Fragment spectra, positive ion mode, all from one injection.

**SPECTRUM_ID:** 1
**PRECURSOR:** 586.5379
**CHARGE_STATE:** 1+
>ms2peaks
- Mz:313.273 i:100 assignment:C19H37O3+
- Mz:551.502 i:85 assignment:C35H67O4+ (loss of H2O + NH3)
- Mz:569.511 i:7 assignment:C35H69O5+ (loss of NH3)
- Mz:586.539 i:27 assignment:precursor
ID: [M+NH4]+ of DG 16:0_16:0, C35H68O5 (rule-based lipid annotation). The spectrum gives chain length, not branching or attachment site. Observed at 7.8 min.

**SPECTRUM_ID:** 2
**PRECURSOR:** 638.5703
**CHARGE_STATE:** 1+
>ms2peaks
- Mz:265.253 i:3
- Mz:339.288 i:100 assignment:C21H39O3+
- Mz:603.532 i:91 assignment:C39H71O4+ (loss of H2O + NH3)
- Mz:621.544 i:12 assignment:C39H73O5+ (loss of NH3)
- Mz:638.569 i:28 assignment:precursor
ID: [M+NH4]+ of DG 18:1_18:1, C39H72O5 (rule-based lipid annotation). Chain lengths come from the fragments; sn-positions and double-bond positions are open. Observed at 8.0 min.

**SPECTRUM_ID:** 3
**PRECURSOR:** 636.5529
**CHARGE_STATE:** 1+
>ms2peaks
- Mz:245.226 i:2
- Mz:263.237 i:4 assignment:C18H31O+
- Mz:265.253 i:2
- Mz:337.274 i:69 assignment:C21H37O3+
- Mz:339.289 i:75 assignment:C21H39O3+
- Mz:601.518 i:100 assignment:C39H69O4+ (loss of H2O + NH3)
- Mz:619.529 i:28 assignment:C39H71O5+ (loss of NH3)
- Mz:636.554 i:37 assignment:precursor
ID: diacylglycerol; DG 18:1_18:2; C39H70O5; [M+NH4]+. Chain lengths come from the fragments; sn-positions and double-bond positions are open. Observed at 7.6 min.

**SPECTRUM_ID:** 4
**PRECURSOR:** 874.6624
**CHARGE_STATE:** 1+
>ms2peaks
- Mz:184.073 i:14 assignment:C5H15NO4P+
- Mz:185.081 i:1 assignment:C9H13O4+
- Mz:787.592 i:2
- Mz:787.667 i:16
- Mz:815.614 i:1
- Mz:815.683 i:2
- Mz:816.684 i:16
- Mz:836.678 i:1
- Mz:844.650 i:1
- Mz:874.665 i:100 assignment:precursor
ID: Lipid: PC O-44:7 (C52H92NO7P, [M+H]+). Observed at 7.9 min.

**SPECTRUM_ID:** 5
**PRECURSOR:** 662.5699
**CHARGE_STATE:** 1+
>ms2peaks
- Mz:265.252 i:1
- Mz:271.242 i:4 assignment:C20H31+
- Mz:289.251 i:9 assignment:C20H33O+
- Mz:337.273 i:9 assignment:C21H37O3+
- Mz:339.288 i:59 assignment:C21H39O3+
- Mz:345.273 i:1
- Mz:363.288 i:44 assignment:C23H39O3+
- Mz:365.304 i:8 assignment:C23H41O3+
- Mz:367.321 i:1
- Mz:553.497 i:1
- Mz:627.531 i:57 assignment:C41H71O4+ (loss of H2O + NH3)
- Mz:644.595 i:3
- Mz:645.541 i:61
- Mz:662.569 i:100 assignment:precursor
ID: Fragments are those of a diacylglycerol. Mass fits DG 18:1_20:3, C41H72O5, as [M+NH4]+. Observed at 7.8 min.

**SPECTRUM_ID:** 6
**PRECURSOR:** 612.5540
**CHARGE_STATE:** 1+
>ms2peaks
- Mz:313.273 i:74 assignment:C19H37O3+
- Mz:339.289 i:70 assignment:C21H39O3+
- Mz:577.517 i:100 assignment:C37H69O4+ (loss of H2O + NH3)
- Mz:595.528 i:11 assignment:C37H71O5+ (loss of NH3)
- Mz:612.553 i:27 assignment:precursor
ID: diacylglycerol; DG 16:0_18:1; C37H70O5; [M+NH4]+. Chain lengths come from the fragments; sn-positions and double-bond positions are open. Observed at 7.9 min.

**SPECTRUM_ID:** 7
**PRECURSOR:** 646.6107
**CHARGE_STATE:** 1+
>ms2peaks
- Mz:252.268 i:3
- Mz:262.253 i:12 assignment:C18H32N+
- Mz:264.268 i:26 assignment:C18H34N+
- Mz:280.260 i:3
- Mz:282.281 i:3
- Mz:598.593 i:3
- Mz:610.588 i:11
- Mz:628.601 i:100 assignment:C42H78NO2+ (loss of H2O)
- Mz:629.547 i:2
- Mz:646.612 i:34 assignment:precursor
ID: Likely formula C42H79NO3 ([M+H]+, ion C42H80NO3+). Likely class: Sphingolipids. Observed at 8.1 min.

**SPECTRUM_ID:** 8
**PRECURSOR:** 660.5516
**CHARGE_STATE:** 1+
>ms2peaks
- Mz:171.119 i:2
- Mz:203.181 i:5
- Mz:269.228 i:8 assignment:C20H29+
- Mz:287.237 i:15 assignment:C20H31O+
- Mz:313.274 i:3
- Mz:337.276 i:3
- Mz:339.289 i:84 assignment:C21H39O3+
- Mz:361.275 i:15 assignment:C23H37O3+
- Mz:625.517 i:32 assignment:C41H69O4+ (loss of H2O + NH3)
- Mz:643.527 i:41 assignment:C41H71O5+ (loss of NH3)
- Mz:660.554 i:100 assignment:precursor
ID: DG 18:1_20:4, C41H70O5, [M+NH4]+; diacylglycerol by its class-specific fragments. Observed at 7.6 min.

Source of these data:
Organism: Homo sapiens
Method: positive mode
Clinical group: control (non-SIDS death)
Material: postmortem serum
Project: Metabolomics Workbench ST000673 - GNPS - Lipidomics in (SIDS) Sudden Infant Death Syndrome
